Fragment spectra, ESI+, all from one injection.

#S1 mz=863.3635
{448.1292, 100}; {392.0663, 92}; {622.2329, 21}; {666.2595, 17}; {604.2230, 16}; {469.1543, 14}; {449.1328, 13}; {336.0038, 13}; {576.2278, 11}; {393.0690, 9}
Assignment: No annotation. tR 301 s.

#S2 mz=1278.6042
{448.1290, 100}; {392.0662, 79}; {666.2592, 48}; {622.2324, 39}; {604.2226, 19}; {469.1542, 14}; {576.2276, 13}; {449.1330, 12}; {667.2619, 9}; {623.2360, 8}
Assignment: Unassigned. tR 302 s.

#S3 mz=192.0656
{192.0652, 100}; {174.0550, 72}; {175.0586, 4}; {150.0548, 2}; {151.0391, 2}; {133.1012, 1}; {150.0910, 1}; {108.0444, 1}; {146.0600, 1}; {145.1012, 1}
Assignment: The ion is C10H10NO3+. tR 299 s.
Peaks: 174.0550 C10H8NO2+ (H2O lost); 192.0652 precursor

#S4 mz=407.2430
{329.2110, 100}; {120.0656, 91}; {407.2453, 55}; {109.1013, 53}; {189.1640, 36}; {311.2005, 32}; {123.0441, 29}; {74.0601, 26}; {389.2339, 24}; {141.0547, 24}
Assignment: Ion C23H35O6+, likely [M+H]+ of C23H34O6; structure open. tR 308 s.
Peaks: 109.1013 C8H13+; 123.0441 C7H7O2+; 141.0547 C7H9O3+; 189.1640 C14H21+; 311.2005 C21H27O2+ (C2H8O4 lost); 329.2110 C21H29O3+ (C2H6O3 lost); 389.2339 C23H33O5+ (H2O lost); 407.2453 precursor

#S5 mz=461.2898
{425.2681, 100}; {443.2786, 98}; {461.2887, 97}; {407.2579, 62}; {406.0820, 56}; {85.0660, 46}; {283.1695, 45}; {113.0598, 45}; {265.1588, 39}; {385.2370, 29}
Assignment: The ion is C27H41O6+. tR 301 s.
Peaks: 113.0598 C6H9O2+; 283.1695 C19H23O2+; 385.2370 C24H33O4+ (C3H8O2 lost); 407.2579 C27H35O3+ (3 H2O lost); 425.2681 C27H37O4+ (2 H2O lost); 443.2786 C27H39O5+ (H2O lost); 461.2887 precursor

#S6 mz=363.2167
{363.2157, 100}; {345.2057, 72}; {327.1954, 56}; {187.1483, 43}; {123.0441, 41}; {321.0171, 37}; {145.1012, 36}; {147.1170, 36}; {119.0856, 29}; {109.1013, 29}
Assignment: The ion is C21H31O5+. tR 305 s.
Peaks: 109.1013 C8H13+; 119.0856 C9H11+; 123.0441 C7H7O2+; 145.1012 C11H13+; 147.1170 C11H15+; 187.1483 C14H19+; 327.1954 C21H27O3+ (2 H2O lost); 345.2057 C21H29O4+ (H2O lost); 363.2157 precursor

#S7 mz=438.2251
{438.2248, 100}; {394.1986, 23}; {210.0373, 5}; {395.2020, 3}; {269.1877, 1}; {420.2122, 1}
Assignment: Ion C24H33NNaO5+, likely [M+Na]+ of C24H33NO5; structure open. tR 300 s.
Peaks: 210.0373 C7H9NNaO5+; 394.1986 C22H29NNaO4+ (C2H4O lost); 438.2248 precursor

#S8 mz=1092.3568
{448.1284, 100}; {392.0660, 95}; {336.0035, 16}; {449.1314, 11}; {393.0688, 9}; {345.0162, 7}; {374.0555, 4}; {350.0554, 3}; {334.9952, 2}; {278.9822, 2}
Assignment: Unassigned. tR 302 s.

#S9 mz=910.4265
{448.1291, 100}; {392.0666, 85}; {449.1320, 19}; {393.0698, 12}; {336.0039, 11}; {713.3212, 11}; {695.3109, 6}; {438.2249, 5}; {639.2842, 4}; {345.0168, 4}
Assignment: Unknown. tR 306 s.

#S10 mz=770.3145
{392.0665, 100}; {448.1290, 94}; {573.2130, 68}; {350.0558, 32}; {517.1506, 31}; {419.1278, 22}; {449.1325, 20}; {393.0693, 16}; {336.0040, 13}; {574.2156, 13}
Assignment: No annotation. tR 300 s.

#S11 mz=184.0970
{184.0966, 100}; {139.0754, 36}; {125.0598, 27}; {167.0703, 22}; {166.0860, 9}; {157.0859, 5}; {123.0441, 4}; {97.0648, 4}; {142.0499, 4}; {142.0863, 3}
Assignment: Ion C9H14NO3+, likely [M+H]+ of C9H13NO3; structure open. tR 299 s.
Chance of each structure for C9H13NO3 [M+H]+: 3-Aipta, CC(=O)C1=C(O)C(C(C)C)NC1=O: 0.15; none of these: 0.85
Peaks: 97.0648 C6H9O+ (C3H5NO2 lost); 123.0441 C7H7O2+ (C2H7NO lost); 125.0598 C7H9O2+ (C2H5NO lost); 139.0754 C8H11O2+ (CH3NO lost); 142.0499 C6H8NO3+ (C3H6 lost); 142.0863 C7H12NO2+ (C2H2O lost); 157.0859 C8H13O3+ (HCN lost); 166.0860 C9H12NO2+ (H2O lost); 167.0703 C9H11O3+ (NH3 lost); 184.0966 precursor

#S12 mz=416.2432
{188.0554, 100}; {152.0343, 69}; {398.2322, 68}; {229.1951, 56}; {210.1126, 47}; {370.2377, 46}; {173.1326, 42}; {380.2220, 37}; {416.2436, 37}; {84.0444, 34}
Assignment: Ion C24H34NO5+, likely [M+H]+ of C24H33NO5; structure open. tR 297 s.
Peaks: 84.0444 C4H6NO+; 152.0343 C7H6NO3+; 173.1326 C13H17+; 188.0554 C7H10NO5+; 210.1126 C11H16NO3+; 229.1951 C17H25+; 370.2377 C23H32NO3+ (CH2O2 lost); 380.2220 C24H30NO3+ (2 H2O lost); 398.2322 C24H32NO4+ (H2O lost); 416.2436 precursor

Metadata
Species: Alternaria
Instrument: Q Exactive
Method: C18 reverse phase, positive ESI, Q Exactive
Material: fungal culture extract
Extract: ethyl acetate
Time: 3 weeks
Project: Chemical and Genetic Fungal Diversity
Keywords: LCMS, ALTERNARIA
